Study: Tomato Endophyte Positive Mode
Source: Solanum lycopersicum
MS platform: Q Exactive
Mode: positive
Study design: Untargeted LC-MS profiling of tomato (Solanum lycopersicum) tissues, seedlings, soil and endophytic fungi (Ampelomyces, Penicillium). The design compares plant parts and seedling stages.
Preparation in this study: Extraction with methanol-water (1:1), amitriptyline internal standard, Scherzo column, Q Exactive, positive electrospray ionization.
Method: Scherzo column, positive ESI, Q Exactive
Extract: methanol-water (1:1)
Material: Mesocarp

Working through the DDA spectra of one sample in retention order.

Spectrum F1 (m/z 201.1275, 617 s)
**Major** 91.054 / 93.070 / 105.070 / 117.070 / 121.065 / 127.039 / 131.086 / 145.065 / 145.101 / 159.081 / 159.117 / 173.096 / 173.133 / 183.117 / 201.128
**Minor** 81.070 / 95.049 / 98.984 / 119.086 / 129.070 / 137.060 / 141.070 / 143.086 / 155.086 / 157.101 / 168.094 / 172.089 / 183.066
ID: Composition C14H17O+; not identified further.
Peak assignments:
81.070 C6H9+
91.054 C7H7+
93.070 C7H9+
95.049 C6H7O+
105.070 C8H9+ (C6H8O lost)
117.070 C9H9+ (C5H8O lost)
119.086 C9H11+ (C5H6O lost)
121.065 C8H9O+ (C6H8 lost)
129.070 C10H9+ (C4H8O lost)
131.086 C10H11+ (C4H6O lost)
141.070 C11H9+ (C3H8O lost)
143.086 C11H11+ (C3H6O lost)
145.065 C10H9O+ (C4H8 lost)
145.101 C11H13+ (C3H4O lost)
155.086 C12H11+ (C2H6O lost)
157.101 C12H13+ (C2H4O lost)
159.081 C11H11O+ (C3H6 lost)
159.117 C12H15+ (C2H2O lost)
173.096 C12H13O+ (C2H4 lost)
173.133 C13H17+ (CO lost)
183.117 C14H15+ (H2O lost)
201.128 C14H17O+ (precursor)

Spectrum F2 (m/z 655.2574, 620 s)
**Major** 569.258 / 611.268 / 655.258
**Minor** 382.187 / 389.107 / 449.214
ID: Likely formula C29H44O15 ([M+Na]+, ion C29H44NaO15+).
Peak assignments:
449.214 C22H34NaO8+
569.258 C26H42NaO12+ (C3H2O3 lost)
611.268 C28H44NaO13+ (CO2 lost)
655.258 C29H44NaO15+ (precursor)

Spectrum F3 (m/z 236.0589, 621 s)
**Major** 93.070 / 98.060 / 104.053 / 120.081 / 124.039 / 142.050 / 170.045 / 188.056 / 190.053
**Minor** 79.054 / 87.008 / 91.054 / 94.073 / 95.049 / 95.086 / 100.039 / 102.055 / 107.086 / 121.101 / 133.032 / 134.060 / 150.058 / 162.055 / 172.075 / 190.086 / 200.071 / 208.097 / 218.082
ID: Likely formula C8H13NO5S ([M+H]+, ion C8H14NO5S+).
Chance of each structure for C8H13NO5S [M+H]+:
0.14 2-[(2-carboxyacetyl)amino]-4-methylsulfanylbutanoic acid, CSCCC(NC(=O)CC(=O)O)C(=O)O (in silico)
0.03 CSCC(NC(=O)C(C)C(=O)O)C(=O)O
0.83 none of these
Peak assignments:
79.054 C6H7+
91.054 C7H7+
93.070 C7H9+
98.060 C5H8NO+
100.039 C4H6NO2+
102.055 C4H8NO2+
104.053 C4H10NS+
107.086 C8H11+
120.081 C8H10N+
124.039 C6H6NO2+
133.032 C5H9O2S+
134.060 C8H8NO+
142.050 C6H8NO3+ (C2H6O2S lost)
170.045 C7H8NO4+ (CH6OS lost)
188.056 C7H10NO5+ (CH4S lost)
190.053 C7H12NO3S+ (CH2O2 lost)

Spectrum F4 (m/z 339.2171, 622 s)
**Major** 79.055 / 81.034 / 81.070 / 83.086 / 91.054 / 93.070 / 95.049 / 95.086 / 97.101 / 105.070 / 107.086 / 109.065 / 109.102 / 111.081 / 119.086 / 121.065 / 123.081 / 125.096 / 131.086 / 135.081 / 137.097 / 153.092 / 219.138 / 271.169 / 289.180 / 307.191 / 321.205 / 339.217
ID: Composition C19H31O5+; not identified further.
Peak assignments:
79.055 C6H7+
81.034 C5H5O+
81.070 C6H9+
83.086 C6H11+
91.054 C7H7+
93.070 C7H9+
95.049 C6H7O+
95.086 C7H11+
97.101 C7H13+
105.070 C8H9+
107.086 C8H11+
109.065 C7H9O+
109.102 C8H13+
111.081 C7H11O+
119.086 C9H11+
121.065 C8H9O+
123.081 C8H11O+
125.096 C8H13O+
131.086 C10H11+
135.081 C9H11O+
137.097 C9H13O+
153.092 C9H13O2+
219.138 C14H19O2+
271.169 C18H23O2+ (CH8O3 lost)
289.180 C18H25O3+ (CH6O2 lost)
307.191 C18H27O4+ (CH4O lost)
339.217 C19H31O5+ (precursor)

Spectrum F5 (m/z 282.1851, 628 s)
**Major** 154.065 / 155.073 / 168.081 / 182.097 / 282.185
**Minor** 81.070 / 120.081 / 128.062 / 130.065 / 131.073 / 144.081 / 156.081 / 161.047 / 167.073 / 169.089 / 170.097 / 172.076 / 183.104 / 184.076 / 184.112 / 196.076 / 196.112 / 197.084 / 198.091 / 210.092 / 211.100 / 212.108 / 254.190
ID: Composition C19H24NO+; not identified further.
Peak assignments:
81.070 C6H9+
120.081 C8H10N+
130.065 C9H8N+
144.081 C10H10N+
154.065 C11H8N+
155.073 C11H9N+•
156.081 C11H10N+
168.081 C12H10N+
169.089 C12H11N+•
170.097 C12H12N+
172.076 C11H10NO+
182.097 C13H12N+
183.104 C13H13N+•
184.076 C12H10NO+ (C7H14 lost)
184.112 C13H14N+ (C6H10O lost)
196.076 C13H10NO+ (C6H14 lost)
196.112 C14H14N+ (C5H10O lost)
197.084 C13H11NO+•
198.091 C13H12NO+ (C6H12 lost)
210.092 C14H12NO+ (C5H12 lost)
212.108 C14H14NO+ (C5H10 lost)
254.190 C18H24N+ (CO lost)
282.185 C19H24NO+ (precursor)

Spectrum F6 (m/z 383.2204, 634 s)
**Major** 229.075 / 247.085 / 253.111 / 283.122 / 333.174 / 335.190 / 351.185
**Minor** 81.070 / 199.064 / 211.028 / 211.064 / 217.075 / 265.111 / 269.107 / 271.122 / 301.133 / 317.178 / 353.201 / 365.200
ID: Unknown.

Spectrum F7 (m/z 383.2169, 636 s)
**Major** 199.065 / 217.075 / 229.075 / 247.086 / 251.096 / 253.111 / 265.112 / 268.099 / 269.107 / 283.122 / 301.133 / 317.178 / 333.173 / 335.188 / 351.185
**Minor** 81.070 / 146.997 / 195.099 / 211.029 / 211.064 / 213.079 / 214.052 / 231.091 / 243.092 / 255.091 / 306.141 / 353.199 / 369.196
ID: No confident match or formula.

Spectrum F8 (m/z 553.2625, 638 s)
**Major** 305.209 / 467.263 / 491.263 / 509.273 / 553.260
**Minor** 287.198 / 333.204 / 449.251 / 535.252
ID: Likely formula C26H42O11 ([M+Na]+, ion C26H42NaO11+).
Peak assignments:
287.198 C17H28NaO2+
305.209 C17H30NaO3+
449.251 C23H38NaO7+
467.263 C23H40NaO8+ (C3H2O3 lost)
491.263 C25H40NaO8+ (CH2O3 lost)
509.273 C25H42NaO9+ (CO2 lost)
535.252 C26H40NaO10+ (H2O lost)
553.260 C26H42NaO11+ (precursor)

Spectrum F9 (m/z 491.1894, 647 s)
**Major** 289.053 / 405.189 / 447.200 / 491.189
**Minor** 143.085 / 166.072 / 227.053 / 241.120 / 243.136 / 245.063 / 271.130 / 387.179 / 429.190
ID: Likely formula C23H32O10 ([M+Na]+, ion C23H32NaO10+).
Peak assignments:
143.085 C11H11+
241.120 C14H18NaO2+
243.136 C14H20NaO2+
271.130 C15H20NaO3+
289.053 C9H14NaO9+
405.189 C20H30NaO7+ (C3H2O3 lost)
447.200 C22H32NaO8+ (CO2 lost)
491.189 C23H32NaO10+ (precursor)

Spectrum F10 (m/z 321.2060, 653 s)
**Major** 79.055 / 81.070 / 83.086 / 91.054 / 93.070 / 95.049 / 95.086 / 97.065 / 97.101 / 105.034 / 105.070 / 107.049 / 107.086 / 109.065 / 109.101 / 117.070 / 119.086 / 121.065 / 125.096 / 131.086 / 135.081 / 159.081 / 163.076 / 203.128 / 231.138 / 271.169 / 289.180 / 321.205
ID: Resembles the [M+H-H2O]+ spectrum of FA 18:3;O2 (m/z 293.2111); the precursor differs by +CO. That gives C19H29O4+. The formula is firmer than the structure.
Peak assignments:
79.055 C6H7+
81.070 C6H9+
83.086 C6H11+
91.054 C7H7+
93.070 C7H9+
95.049 C6H7O+
95.086 C7H11+
97.065 C6H9O+
97.101 C7H13+
105.070 C8H9+
107.049 C7H7O+
107.086 C8H11+
109.065 C7H9O+
109.101 C8H13+
117.070 C9H9+
119.086 C9H11+
121.065 C8H9O+
125.096 C8H13O+
131.086 C10H11+
135.081 C9H11O+
159.081 C11H11O+
163.076 C10H11O2+
321.205 C19H29O4+ (precursor)

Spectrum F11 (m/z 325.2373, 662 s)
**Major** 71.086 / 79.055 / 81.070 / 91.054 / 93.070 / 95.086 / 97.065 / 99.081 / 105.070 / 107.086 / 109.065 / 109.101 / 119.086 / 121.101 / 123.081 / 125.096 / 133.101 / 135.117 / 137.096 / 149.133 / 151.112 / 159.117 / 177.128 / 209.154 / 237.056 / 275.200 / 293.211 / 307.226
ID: Level 3: related to FA 18:3;O, with +CH2O (+30.0106 Da). So [M+H]+ of C19H32O4. The scaffold is a hypothesis.
Peak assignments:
71.086 C5H11+
79.055 C6H7+
81.070 C6H9+
91.054 C7H7+
93.070 C7H9+
95.086 C7H11+
97.065 C6H9O+
99.081 C6H11O+
105.070 C8H9+
107.086 C8H11+
109.065 C7H9O+
109.101 C8H13+
119.086 C9H11+
121.101 C9H13+
123.081 C8H11O+
125.096 C8H13O+
133.101 C10H13+
135.117 C10H15+
137.096 C9H13O+
149.133 C11H17+
151.112 C10H15O+
159.117 C12H15+
177.128 C12H17O+
209.154 C13H21O2+
307.226 C19H31O3+ (H2O lost)

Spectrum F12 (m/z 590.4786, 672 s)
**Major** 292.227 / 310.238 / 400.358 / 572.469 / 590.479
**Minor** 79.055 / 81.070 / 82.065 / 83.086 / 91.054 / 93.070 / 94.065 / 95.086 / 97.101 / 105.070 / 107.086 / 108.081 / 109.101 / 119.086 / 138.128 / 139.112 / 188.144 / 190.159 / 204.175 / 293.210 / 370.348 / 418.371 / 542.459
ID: Composition C36H64NO5+; not identified further.
Peak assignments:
79.055 C6H7+
81.070 C6H9+
82.065 C5H8N+
83.086 C6H11+
91.054 C7H7+
93.070 C7H9+
94.065 C6H8N+
95.086 C7H11+
97.101 C7H13+
105.070 C8H9+
107.086 C8H11+
108.081 C7H10N+
109.101 C8H13+
119.086 C9H11+
138.128 C9H16N+
139.112 C9H15O+
188.144 C13H18N+
190.159 C13H20N+
204.175 C14H22N+
292.227 C18H30NO2+
310.238 C18H32NO3+
370.348 C26H44N+
400.358 C27H46NO+
542.459 C35H60NO3+ (CH4O2 lost)
572.469 C36H62NO4+ (H2O lost)
590.479 C36H64NO5+ (precursor)

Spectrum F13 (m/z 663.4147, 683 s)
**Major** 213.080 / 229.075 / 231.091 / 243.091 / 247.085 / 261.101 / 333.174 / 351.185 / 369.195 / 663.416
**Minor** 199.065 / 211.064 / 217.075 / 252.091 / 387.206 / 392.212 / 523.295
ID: Unknown.

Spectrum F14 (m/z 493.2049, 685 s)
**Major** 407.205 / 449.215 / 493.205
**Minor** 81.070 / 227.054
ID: Likely formula C23H34O10 ([M+Na]+, ion C23H34NaO10+).
Peak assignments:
81.070 C6H9+
227.054 C10H11O6+
407.205 C20H32NaO7+ (C3H2O3 lost)
449.215 C22H34NaO8+ (CO2 lost)
493.205 C23H34NaO10+ (precursor)

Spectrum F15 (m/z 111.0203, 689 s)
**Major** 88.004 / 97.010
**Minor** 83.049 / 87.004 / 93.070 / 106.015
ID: Not annotated.

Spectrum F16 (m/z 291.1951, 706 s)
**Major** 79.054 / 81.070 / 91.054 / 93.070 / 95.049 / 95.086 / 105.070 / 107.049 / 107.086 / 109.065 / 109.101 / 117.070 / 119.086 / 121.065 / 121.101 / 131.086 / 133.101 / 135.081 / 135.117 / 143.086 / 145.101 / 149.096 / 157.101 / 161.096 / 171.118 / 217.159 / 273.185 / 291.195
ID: Level 3: related to the [M+H]+ ion of Normethandrone, CC1(O)CCC2C3CCC4=CC(=O)CCC4C3CCC21C, with +O -CH2 (+1.9793 Da). Ion C18H27O3+, neutral C18H26O3. The formula is firmer than the structure.
Peak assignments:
79.054 C6H7+
81.070 C6H9+
91.054 C7H7+
93.070 C7H9+
95.049 C6H7O+
95.086 C7H11+
105.070 C8H9+
107.049 C7H7O+
107.086 C8H11+
109.065 C7H9O+
109.101 C8H13+
117.070 C9H9+
119.086 C9H11+
121.065 C8H9O+
121.101 C9H13+
131.086 C10H11+
133.101 C10H13+
135.081 C9H11O+
135.117 C10H15+
143.086 C11H11+
145.101 C11H13+
149.096 C10H13O+
157.101 C12H13+
161.096 C11H13O+
171.118 C13H15+
273.185 C18H25O2+ (H2O lost)
291.195 C18H27O3+ (precursor)

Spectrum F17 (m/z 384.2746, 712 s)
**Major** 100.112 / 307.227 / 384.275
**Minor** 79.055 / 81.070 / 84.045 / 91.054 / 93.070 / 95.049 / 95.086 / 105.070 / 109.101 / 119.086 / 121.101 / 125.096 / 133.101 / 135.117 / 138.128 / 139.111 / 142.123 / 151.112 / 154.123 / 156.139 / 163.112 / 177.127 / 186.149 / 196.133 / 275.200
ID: Tentative composition C21H38NO5+.
Peak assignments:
79.055 C6H7+
81.070 C6H9+
84.045 C4H6NO+
91.054 C7H7+
93.070 C7H9+
95.049 C6H7O+
95.086 C7H11+
100.112 C6H14N+
105.070 C8H9+
109.101 C8H13+
119.086 C9H11+
121.101 C9H13+
125.096 C8H13O+
133.101 C10H13+
135.117 C10H15+
138.128 C9H16N+
139.111 C9H15O+
142.123 C8H16NO+
151.112 C10H15O+
154.123 C9H16NO+
156.139 C9H18NO+
163.112 C11H15O+
177.127 C12H17O+
186.149 C10H20NO2+
196.133 C11H18NO2+
275.200 C18H27O2+
307.227 C19H31O3+ (C2H7NO2 lost)
384.275 C21H38NO5+ (precursor)

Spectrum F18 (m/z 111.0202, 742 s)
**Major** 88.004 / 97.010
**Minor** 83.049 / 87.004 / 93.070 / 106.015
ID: Unknown.

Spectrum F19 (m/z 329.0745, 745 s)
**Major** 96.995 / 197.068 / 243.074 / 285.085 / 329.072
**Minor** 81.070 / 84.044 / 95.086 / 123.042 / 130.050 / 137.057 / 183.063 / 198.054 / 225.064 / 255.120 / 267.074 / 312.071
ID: Likely formula C14H14N2O6 ([M+Na]+, ion C14H14N2NaO6+).
Peak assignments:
81.070 C6H9+
84.044 C4H6NO+
137.057 C6H10NaO2+
197.068 C10H10N2NaO+
225.064 C11H10N2NaO2+
243.074 C11H12N2NaO3+ (C3H2O3 lost)
267.074 C13H12N2NaO3+ (CH2O3 lost)
285.085 C13H14N2NaO4+ (CO2 lost)
329.072 C14H14N2NaO6+ (precursor)

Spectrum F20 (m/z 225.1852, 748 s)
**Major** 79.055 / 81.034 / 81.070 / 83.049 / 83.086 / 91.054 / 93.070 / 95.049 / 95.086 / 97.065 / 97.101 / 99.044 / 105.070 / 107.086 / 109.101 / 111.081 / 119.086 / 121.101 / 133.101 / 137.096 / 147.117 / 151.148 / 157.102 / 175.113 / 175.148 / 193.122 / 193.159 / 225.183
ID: Composition C14H25O2+; not identified further.
Peak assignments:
79.055 C6H7+
81.034 C5H5O+
81.070 C6H9+
83.049 C5H7O+
83.086 C6H11+
91.054 C7H7+
93.070 C7H9+
95.049 C6H7O+
95.086 C7H11+
97.065 C6H9O+
97.101 C7H13+
99.044 C5H7O2+
105.070 C8H9+
107.086 C8H11+
109.101 C8H13+
111.081 C7H11O+
119.086 C9H11+
121.101 C9H13+
137.096 C9H13O+ (C5H12O lost)
147.117 C11H15+ (C3H10O2 lost)
151.148 C11H19+ (C3H6O2 lost)
175.148 C13H19+ (CH6O2 lost)
193.159 C13H21O+ (CH4O lost)
225.183 C14H25O2+ (precursor)
